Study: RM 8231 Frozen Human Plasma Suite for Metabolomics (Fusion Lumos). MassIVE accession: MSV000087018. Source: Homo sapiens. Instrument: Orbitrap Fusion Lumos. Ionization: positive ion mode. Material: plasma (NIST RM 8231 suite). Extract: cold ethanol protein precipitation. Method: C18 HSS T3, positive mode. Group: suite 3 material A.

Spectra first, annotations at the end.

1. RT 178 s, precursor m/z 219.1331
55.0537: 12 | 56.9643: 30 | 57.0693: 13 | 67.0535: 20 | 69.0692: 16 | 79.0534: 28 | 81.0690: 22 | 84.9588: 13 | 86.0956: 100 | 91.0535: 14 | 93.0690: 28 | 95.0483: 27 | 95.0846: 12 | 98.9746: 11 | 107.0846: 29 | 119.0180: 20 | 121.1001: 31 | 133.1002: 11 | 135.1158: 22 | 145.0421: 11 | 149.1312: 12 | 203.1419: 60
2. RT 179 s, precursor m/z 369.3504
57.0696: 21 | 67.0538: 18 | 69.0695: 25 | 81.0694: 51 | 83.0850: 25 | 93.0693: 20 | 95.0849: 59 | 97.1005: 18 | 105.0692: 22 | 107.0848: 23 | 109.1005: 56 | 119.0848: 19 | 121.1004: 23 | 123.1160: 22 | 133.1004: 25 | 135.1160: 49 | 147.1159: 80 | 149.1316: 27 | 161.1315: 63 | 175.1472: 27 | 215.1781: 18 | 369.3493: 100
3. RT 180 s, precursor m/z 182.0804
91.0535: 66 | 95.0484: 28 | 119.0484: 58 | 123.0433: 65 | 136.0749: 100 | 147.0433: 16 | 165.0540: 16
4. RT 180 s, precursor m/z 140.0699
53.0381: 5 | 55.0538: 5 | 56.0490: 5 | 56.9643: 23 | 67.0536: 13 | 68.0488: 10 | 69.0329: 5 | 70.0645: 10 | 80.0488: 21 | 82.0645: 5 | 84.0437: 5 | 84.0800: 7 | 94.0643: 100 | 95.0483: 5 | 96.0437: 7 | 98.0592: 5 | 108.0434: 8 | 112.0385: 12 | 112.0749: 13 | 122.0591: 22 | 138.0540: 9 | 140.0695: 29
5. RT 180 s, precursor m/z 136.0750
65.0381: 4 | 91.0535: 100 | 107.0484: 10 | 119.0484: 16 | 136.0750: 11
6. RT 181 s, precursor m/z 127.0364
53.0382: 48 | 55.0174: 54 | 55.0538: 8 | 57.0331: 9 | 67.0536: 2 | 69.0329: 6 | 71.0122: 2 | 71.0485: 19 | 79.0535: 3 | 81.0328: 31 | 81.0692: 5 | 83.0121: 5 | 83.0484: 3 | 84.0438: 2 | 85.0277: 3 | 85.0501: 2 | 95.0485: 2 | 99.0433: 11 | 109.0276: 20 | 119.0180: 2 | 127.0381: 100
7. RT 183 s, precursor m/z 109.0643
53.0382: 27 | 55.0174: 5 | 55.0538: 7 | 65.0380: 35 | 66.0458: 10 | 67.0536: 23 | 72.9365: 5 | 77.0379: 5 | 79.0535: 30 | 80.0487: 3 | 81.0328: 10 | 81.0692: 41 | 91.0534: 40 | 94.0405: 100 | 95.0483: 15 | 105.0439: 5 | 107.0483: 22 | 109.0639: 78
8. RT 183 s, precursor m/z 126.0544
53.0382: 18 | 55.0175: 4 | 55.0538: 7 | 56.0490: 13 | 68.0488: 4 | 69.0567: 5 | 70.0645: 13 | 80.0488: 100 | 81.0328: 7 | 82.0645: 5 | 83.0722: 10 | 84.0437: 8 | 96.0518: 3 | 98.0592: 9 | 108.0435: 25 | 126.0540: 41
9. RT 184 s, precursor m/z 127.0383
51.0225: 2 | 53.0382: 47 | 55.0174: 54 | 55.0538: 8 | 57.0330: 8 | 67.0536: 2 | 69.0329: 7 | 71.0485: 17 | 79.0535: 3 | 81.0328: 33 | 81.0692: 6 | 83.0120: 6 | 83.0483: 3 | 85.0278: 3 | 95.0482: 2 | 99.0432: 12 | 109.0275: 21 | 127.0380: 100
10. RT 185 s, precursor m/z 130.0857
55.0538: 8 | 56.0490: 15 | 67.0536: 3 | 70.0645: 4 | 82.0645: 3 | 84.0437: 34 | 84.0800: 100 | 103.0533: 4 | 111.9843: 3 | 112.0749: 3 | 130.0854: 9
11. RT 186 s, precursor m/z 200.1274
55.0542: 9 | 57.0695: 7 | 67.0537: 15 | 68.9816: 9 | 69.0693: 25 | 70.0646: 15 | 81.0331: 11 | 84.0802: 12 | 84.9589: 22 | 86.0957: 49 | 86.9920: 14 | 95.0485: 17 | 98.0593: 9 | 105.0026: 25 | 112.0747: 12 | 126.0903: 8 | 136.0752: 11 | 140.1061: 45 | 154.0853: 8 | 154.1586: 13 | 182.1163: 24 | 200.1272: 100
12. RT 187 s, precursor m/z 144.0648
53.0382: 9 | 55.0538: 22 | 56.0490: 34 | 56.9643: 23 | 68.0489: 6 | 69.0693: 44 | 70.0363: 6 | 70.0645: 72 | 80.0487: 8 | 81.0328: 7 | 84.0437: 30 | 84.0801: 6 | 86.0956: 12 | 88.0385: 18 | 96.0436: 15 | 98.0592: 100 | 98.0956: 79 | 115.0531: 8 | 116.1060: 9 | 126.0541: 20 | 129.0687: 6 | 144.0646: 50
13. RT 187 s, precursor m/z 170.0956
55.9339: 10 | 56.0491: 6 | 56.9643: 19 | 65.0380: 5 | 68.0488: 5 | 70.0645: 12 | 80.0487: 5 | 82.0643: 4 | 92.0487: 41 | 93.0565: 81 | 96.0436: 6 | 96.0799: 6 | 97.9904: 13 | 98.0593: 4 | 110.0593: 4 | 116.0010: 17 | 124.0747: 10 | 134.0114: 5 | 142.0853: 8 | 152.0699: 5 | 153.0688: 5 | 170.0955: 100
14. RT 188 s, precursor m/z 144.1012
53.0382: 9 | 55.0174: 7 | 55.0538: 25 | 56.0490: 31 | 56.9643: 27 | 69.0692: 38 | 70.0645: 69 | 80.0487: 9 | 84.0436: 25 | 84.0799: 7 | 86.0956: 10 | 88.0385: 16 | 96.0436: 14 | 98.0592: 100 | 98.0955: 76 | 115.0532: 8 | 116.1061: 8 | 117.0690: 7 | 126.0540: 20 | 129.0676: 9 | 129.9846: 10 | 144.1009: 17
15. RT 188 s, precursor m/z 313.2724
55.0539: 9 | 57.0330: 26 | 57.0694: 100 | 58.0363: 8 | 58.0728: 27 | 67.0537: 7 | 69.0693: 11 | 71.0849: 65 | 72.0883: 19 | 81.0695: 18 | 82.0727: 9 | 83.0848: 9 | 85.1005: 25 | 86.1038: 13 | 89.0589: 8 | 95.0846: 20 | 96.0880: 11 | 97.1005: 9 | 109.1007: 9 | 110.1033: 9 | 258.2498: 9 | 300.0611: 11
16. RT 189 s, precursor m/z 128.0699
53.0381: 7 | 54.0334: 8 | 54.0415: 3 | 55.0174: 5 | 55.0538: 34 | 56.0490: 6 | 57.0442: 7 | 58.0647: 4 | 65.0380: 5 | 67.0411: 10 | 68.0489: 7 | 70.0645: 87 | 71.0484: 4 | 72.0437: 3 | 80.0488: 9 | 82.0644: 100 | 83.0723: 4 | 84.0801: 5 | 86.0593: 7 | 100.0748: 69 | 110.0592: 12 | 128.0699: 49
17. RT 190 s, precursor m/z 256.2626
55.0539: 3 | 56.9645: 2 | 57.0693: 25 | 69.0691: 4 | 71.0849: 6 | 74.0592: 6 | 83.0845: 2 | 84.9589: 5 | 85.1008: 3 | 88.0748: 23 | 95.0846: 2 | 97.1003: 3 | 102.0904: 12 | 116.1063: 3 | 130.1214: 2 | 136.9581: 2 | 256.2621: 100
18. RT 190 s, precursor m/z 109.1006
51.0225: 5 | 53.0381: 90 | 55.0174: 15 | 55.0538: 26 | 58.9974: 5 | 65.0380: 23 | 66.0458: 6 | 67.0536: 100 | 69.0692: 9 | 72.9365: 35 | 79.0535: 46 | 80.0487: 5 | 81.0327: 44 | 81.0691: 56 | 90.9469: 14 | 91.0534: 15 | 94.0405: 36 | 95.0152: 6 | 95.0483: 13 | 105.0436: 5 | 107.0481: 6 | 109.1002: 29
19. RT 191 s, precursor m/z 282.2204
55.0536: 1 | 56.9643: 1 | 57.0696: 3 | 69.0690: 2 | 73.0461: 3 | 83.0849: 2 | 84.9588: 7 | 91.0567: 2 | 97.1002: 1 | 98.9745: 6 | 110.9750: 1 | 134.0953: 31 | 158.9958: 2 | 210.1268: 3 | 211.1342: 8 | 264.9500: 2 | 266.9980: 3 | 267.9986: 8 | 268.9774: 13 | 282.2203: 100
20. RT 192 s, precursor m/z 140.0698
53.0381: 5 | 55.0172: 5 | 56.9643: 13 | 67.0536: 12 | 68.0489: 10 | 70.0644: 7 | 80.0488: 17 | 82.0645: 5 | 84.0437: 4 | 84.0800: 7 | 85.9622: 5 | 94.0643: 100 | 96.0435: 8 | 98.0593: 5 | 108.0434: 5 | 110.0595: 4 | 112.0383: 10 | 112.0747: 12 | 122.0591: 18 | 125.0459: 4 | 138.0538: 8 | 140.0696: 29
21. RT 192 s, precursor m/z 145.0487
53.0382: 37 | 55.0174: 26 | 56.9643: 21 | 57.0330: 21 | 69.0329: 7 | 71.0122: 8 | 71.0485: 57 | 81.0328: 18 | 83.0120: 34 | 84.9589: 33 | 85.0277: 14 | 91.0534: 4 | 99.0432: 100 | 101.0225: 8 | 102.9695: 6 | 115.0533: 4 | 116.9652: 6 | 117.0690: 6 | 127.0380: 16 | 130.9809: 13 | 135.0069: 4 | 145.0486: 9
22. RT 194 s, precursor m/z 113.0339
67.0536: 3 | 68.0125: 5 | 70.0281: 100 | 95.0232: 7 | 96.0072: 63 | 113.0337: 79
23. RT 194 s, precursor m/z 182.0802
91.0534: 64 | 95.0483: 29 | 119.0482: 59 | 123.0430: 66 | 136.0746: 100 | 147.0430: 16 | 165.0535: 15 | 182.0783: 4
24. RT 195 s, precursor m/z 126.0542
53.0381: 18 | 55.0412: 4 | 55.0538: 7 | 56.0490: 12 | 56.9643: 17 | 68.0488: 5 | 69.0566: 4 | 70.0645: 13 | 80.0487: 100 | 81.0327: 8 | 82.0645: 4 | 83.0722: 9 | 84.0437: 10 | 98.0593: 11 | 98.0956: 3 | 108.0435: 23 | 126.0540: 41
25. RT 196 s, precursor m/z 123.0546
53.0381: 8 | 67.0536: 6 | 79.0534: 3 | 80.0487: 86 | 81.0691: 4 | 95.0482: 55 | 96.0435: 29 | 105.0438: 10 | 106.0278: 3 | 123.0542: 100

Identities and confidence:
1 (219.1331): Likely formula C9H18N2O4 ([M+H]+, ion C9H19N2O4+). Likely class: Carboxylic acids and derivatives.
Chance of each structure for C9H18N2O4 [M+H]+: isoleucylserine, CCC(C)C(N)C(=O)NC(CO)C(=O)O, p=0.18; not listed, p=0.82
Annotated peaks: 55.0537 = C4H7+; 57.0693 = C4H9+; 67.0535 = C5H7+; 69.0692 = C5H9+; 79.0534 = C6H7+; 81.0690 = C6H9+; 86.0956 = C5H12N+; 91.0535 = C7H7+; 93.0690 = C7H9+; 95.0483 = C6H7O+; 95.0846 = C7H11+; 107.0846 = C8H11+
2 (369.3504): Ion formula C27H45+; adduct and structure open.
Annotated peaks: 57.0696 = C4H9+; 67.0538 = C5H7+; 69.0695 = C5H9+; 81.0694 = C6H9+; 83.0850 = C6H11+; 93.0693 = C7H9+; 95.0849 = C7H11+; 97.1005 = C7H13+; 105.0692 = C8H9+; 107.0848 = C8H11+; 109.1005 = C8H13+; 119.0848 = C9H11+; 121.1004 = C9H13+; 123.1160 = C9H15+; 133.1004 = C10H13+; 135.1160 = C10H15+; 147.1159 = C11H15+; 149.1316 = C11H17+; 161.1315 = C12H17+; 175.1472 = C13H19+; 215.1781 = C16H23+; 369.3493 = C27H45+ precursor
3 (182.0804): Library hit: Tyrosine; C9H11NO3; [M+H]+; NC(Cc1ccc(O)cc1)C(=O)O.
Annotated peaks: 91.0535 = C7H7+; 95.0484 = C6H7O+; 119.0484 = C8H7O+; 123.0433 = C7H7O2+; 136.0749 = C8H10NO+; 147.0433 = C9H7O2+; 165.0540 = C9H9O3+
4 (140.0699): Ion formula C7H10NO2+; adduct and structure open.
Chance of each structure: deferiprone, Cc1c(O)c(=O)ccn1C as [M+H]+, p=0.07; 5-(hydroxymethyl)-1-methylpyrrole-2-carbaldehyde, Cn1c(C=O)ccc1CO as [M+H]+, p=0.06; 1,4-dimethylpyridin-1-ium-2,3-diol, Cc1cc[n+](C)c(O)c1O as [M+H]+, p=0.03; not listed, p=0.84
Annotated peaks: 53.0381 = C4H5+; 55.0538 = C4H7+; 56.0490 = C3H6N+; 67.0536 = C5H7+; 68.0488 = C4H6N+; 69.0329 = C4H5O+; 70.0645 = C4H8N+; 80.0488 = C5H6N+; 82.0645 = C5H8N+; 84.0437 = C4H6NO+; 84.0800 = C5H10N+; 94.0643 = C6H8N+; 95.0483 = C6H7O+; 96.0437 = C5H6NO+; 98.0592 = C5H8NO+; 108.0434 = C6H6NO+; 112.0385 = C5H6NO2+; 112.0749 = C6H10NO+; 122.0591 = C7H8NO+; 140.0695 = C7H10NO2+ precursor
5 (136.0750): Ion formula C8H10NO+; adduct and structure open. May be an in-source fragment.
Annotated peaks: 65.0381 = C5H5+; 91.0535 = C7H7+; 107.0484 = C7H7O+; 119.0484 = C8H7O+; 136.0750 = C8H10NO+ precursor
6 (127.0364): Ion formula C6H7O3+; adduct and structure open.
Annotated peaks: 53.0382 = C4H5+; 55.0174 = C3H3O+; 55.0538 = C4H7+; 57.0331 = C3H5O+; 69.0329 = C4H5O+; 71.0485 = C4H7O+; 81.0328 = C5H5O+; 83.0121 = C4H3O2+; 83.0484 = C5H7O+; 85.0277 = C4H5O2+; 99.0433 = C5H7O2+; 109.0276 = C6H5O2+; 127.0381 = C6H7O3+ precursor
7 (109.0643): Ion formula C7H9O+; adduct and structure open.
Annotated peaks: 53.0382 = C4H5+; 55.0174 = C3H3O+; 55.0538 = C4H7+; 65.0380 = C5H5+; 67.0536 = C5H7+; 77.0379 = C6H5+; 79.0535 = C6H7+; 81.0328 = C5H5O+; 81.0692 = C6H9+; 91.0534 = C7H7+; 94.0405 = C6H6O+•; 95.0483 = C6H7O+; 109.0639 = C7H9O+ precursor
8 (126.0544): Ion formula C6H8NO2+; adduct and structure open. May be an in-source fragment.
Annotated peaks: 53.0382 = C4H5+; 55.0175 = C3H3O+; 55.0538 = C4H7+; 56.0490 = C3H6N+; 68.0488 = C4H6N+; 70.0645 = C4H8N+; 80.0488 = C5H6N+; 81.0328 = C5H5O+; 82.0645 = C5H8N+; 84.0437 = C4H6NO+; 98.0592 = C5H8NO+; 108.0435 = C6H6NO+; 126.0540 = C6H8NO2+ precursor
9 (127.0383): Ion formula C6H7O3+; adduct and structure open.
Annotated peaks: 53.0382 = C4H5+; 55.0174 = C3H3O+; 55.0538 = C4H7+; 57.0330 = C3H5O+; 69.0329 = C4H5O+; 71.0485 = C4H7O+; 81.0328 = C5H5O+; 83.0120 = C4H3O2+; 83.0483 = C5H7O+; 85.0278 = C4H5O2+; 99.0432 = C5H7O2+; 109.0275 = C6H5O2+; 127.0380 = C6H7O3+ precursor
10 (130.0857): Ion formula C6H12NO2+; adduct and structure open.
Annotated peaks: 55.0538 = C4H7+; 56.0490 = C3H6N+; 70.0645 = C4H8N+; 84.0437 = C4H6NO+; 84.0800 = C5H10N+; 130.0854 = C6H12NO2+ precursor
11 (200.1274): Ion formula C10H18NO3+; adduct and structure open.
Annotated peaks: 55.0542 = C4H7+; 57.0695 = C4H9+; 67.0537 = C5H7+; 69.0693 = C5H9+; 70.0646 = C4H8N+; 81.0331 = C5H5O+; 84.0802 = C5H10N+; 86.0957 = C5H12N+; 95.0485 = C6H7O+; 98.0593 = C5H8NO+; 112.0747 = C6H10NO+; 126.0903 = C7H12NO+; 136.0752 = C8H10NO+; 140.1061 = C8H14NO+; 154.0853 = C8H12NO2+; 182.1163 = C10H16NO2+; 200.1272 = C10H18NO3+ precursor
12 (144.0648): Ion formula C6H10NO3+; adduct and structure open. May be an in-source fragment.
Annotated peaks: 53.0382 = C4H5+; 55.0538 = C4H7+; 56.0490 = C3H6N+; 68.0489 = C4H6N+; 69.0693 = C5H9+; 70.0645 = C4H8N+; 80.0487 = C5H6N+; 81.0328 = C5H5O+; 84.0437 = C4H6NO+; 88.0385 = C3H6NO2+; 96.0436 = C5H6NO+; 98.0592 = C5H8NO+; 126.0541 = C6H8NO2+; 144.0646 = C6H10NO3+ precursor
13 (170.0956): Ion formula C12H12N+; adduct and structure open.
Annotated peaks: 56.0491 = C3H6N+; 65.0380 = C5H5+; 68.0488 = C4H6N+; 70.0645 = C4H8N+; 80.0487 = C5H6N+; 82.0643 = C5H8N+; 92.0487 = C6H6N+; 93.0565 = C6H7N+•; 153.0688 = C12H9+; 170.0955 = C12H12N+ precursor
14 (144.1012): Ion formula C7H14NO2+; adduct and structure open.
Annotated peaks: 53.0382 = C4H5+; 55.0174 = C3H3O+; 55.0538 = C4H7+; 56.0490 = C3H6N+; 69.0692 = C5H9+; 70.0645 = C4H8N+; 80.0487 = C5H6N+; 84.0436 = C4H6NO+; 84.0799 = C5H10N+; 86.0956 = C5H12N+; 88.0385 = C3H6NO2+; 96.0436 = C5H6NO+; 98.0592 = C5H8NO+; 98.0955 = C6H12N+; 116.1061 = C6H14NO+; 144.1009 = C7H14NO2+ precursor
15 (313.2724): Lipid MG 16:0 (C19H38O4, [M+H-H2O]+); chains and positions are not fixed.
Annotated peaks: 55.0539 = C4H7+; 57.0330 = C3H5O+; 57.0694 = C4H9+; 67.0537 = C5H7+; 69.0693 = C5H9+; 71.0849 = C5H11+; 81.0695 = C6H9+; 83.0848 = C6H11+; 85.1005 = C6H13+; 95.0846 = C7H11+; 97.1005 = C7H13+; 109.1007 = C8H13+
16 (128.0699): Ion formula C6H10NO2+; adduct and structure open.
Annotated peaks: 53.0381 = C4H5+; 54.0334 = C3H4N+; 55.0174 = C3H3O+; 55.0538 = C4H7+; 56.0490 = C3H6N+; 58.0647 = C3H8N+; 65.0380 = C5H5+; 68.0489 = C4H6N+; 70.0645 = C4H8N+; 71.0484 = C4H7O+; 80.0488 = C5H6N+; 82.0644 = C5H8N+; 84.0801 = C5H10N+; 86.0593 = C4H8NO+; 100.0748 = C5H10NO+; 110.0592 = C6H8NO+; 128.0699 = C6H10NO2+ precursor
17 (256.2626): Putatively Palmitamide (C16H33NO, [M+H]+): CCCCCCCCCCCCCCCC(N)=O The spectrum does not place double bonds or branches. Belongs to Lipids and lipid-like molecules / Fatty Acyls.
Annotated peaks: 55.0539 = C4H7+; 57.0693 = C4H9+; 69.0691 = C5H9+; 71.0849 = C5H11+; 74.0592 = C3H8NO+; 83.0845 = C6H11+; 85.1008 = C6H13+; 88.0748 = C4H10NO+; 95.0846 = C7H11+; 97.1003 = C7H13+; 102.0904 = C5H12NO+; 116.1063 = C6H14NO+; 130.1214 = C7H16NO+; 256.2621 = C16H34NO+ precursor
18 (109.1006): Ion formula C8H13+; adduct and structure open. May be an in-source fragment.
Annotated peaks: 51.0225 = C4H3+; 53.0381 = C4H5+; 55.0538 = C4H7+; 65.0380 = C5H5+; 67.0536 = C5H7+; 69.0692 = C5H9+; 79.0535 = C6H7+; 81.0691 = C6H9+; 109.1002 = C8H13+ precursor
19 (282.2204): Ion formula C20H28N+; adduct and structure open.
Chance of each structure for C20H27N [M+H]+: N-phenyl-4-(2,4,4-trimethylpentan-2-yl)aniline, CC(C)(C)CC(C)(C)c1ccc(Nc2ccccc2)cc1, p=0.23; DBDPA, CC(C)(C)c1ccc(Nc2ccc(C(C)(C)C)cc2)cc1, p=0.04; not listed, p=0.73
Annotated peaks: 55.0536 = C4H7+; 57.0696 = C4H9+; 69.0690 = C5H9+; 83.0849 = C6H11+; 97.1002 = C7H13+; 134.0953 = C9H12N+; 210.1268 = C15H16N+; 211.1342 = C15H17N+•; 282.2203 = C20H28N+ precursor
20 (140.0698): Ion formula C7H10NO2+; adduct and structure open.
Chance of each structure: deferiprone, Cc1c(O)c(=O)ccn1C as [M+H]+, p=0.07; 5-(hydroxymethyl)-1-methylpyrrole-2-carbaldehyde, Cn1c(C=O)ccc1CO as [M+H]+, p=0.06; 1,4-dimethylpyridin-1-ium-2,3-diol, Cc1cc[n+](C)c(O)c1O as [M+H]+, p=0.03; not listed, p=0.84
Annotated peaks: 53.0381 = C4H5+; 55.0172 = C3H3O+; 67.0536 = C5H7+; 68.0489 = C4H6N+; 70.0644 = C4H8N+; 80.0488 = C5H6N+; 82.0645 = C5H8N+; 84.0437 = C4H6NO+; 84.0800 = C5H10N+; 94.0643 = C6H8N+; 96.0435 = C5H6NO+; 98.0593 = C5H8NO+; 108.0434 = C6H6NO+; 110.0595 = C6H8NO+; 112.0383 = C5H6NO2+; 112.0747 = C6H10NO+; 122.0591 = C7H8NO+; 140.0696 = C7H10NO2+ precursor
21 (145.0487): Ion formula C6H9O4+; adduct and structure open.
Annotated peaks: 53.0382 = C4H5+; 55.0174 = C3H3O+; 57.0330 = C3H5O+; 69.0329 = C4H5O+; 71.0122 = C3H3O2+; 71.0485 = C4H7O+; 81.0328 = C5H5O+; 83.0120 = C4H3O2+; 85.0277 = C4H5O2+; 99.0432 = C5H7O2+; 101.0225 = C4H5O3+; 127.0380 = C6H7O3+; 145.0486 = C6H9O4+ precursor
22 (113.0339): Ion formula C4H5N2O2+; adduct and structure open. Likely class: Diazines.
Annotated peaks: 68.0125 = C3H2NO+; 70.0281 = C3H4NO+; 95.0232 = C4H3N2O+; 96.0072 = C4H2NO2+; 113.0337 = C4H5N2O2+ precursor
23 (182.0802): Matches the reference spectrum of Tyrosine. Formula C9H11NO3, ion [M+H]+, structure NC(Cc1ccc(O)cc1)C(=O)O.
Annotated peaks: 91.0534 = C7H7+; 95.0483 = C6H7O+; 119.0482 = C8H7O+; 123.0430 = C7H7O2+; 136.0746 = C8H10NO+; 147.0430 = C9H7O2+; 165.0535 = C9H9O3+; 182.0783 = C9H12NO3+ precursor
24 (126.0542): Likely formula C6H7NO2 ([M+H]+, ion C6H8NO2+).
Chance of each structure for C6H7NO2 [M+H]+: 4-Aminocatechol, Nc1ccc(O)c(O)c1, p=0.12; 4-iminocyclohexa-1,5-diene-1,3-diol, N=C1C=CC(O)=CC1O, p=0.04; 3-aminobenzene-1,2-diol, Nc1cccc(O)c1O, p=0.03; not listed, p=0.81
Annotated peaks: 53.0381 = C4H5+; 55.0538 = C4H7+; 56.0490 = C3H6N+; 68.0488 = C4H6N+; 70.0645 = C4H8N+; 80.0487 = C5H6N+; 81.0327 = C5H5O+; 82.0645 = C5H8N+; 84.0437 = C4H6NO+; 98.0593 = C5H8NO+; 108.0435 = C6H6NO+; 126.0540 = C6H8NO2+ precursor
25 (123.0546): Level 3: C6H6N2O | [M+H]+ | Nicotinamide or isomer | NC(=O)c1cccnc1 The spectrum does not separate it from Isonicotinamide (NC(=O)c1ccncc1). Class: Organoheterocyclic compounds / Pyridines and derivatives.
Annotated peaks: 53.0381 = C4H5+; 80.0487 = C5H6N+; 96.0435 = C5H6NO+; 105.0438 = C6H5N2+; 106.0278 = C6H4NO+; 123.0542 = C6H7N2O+ precursor
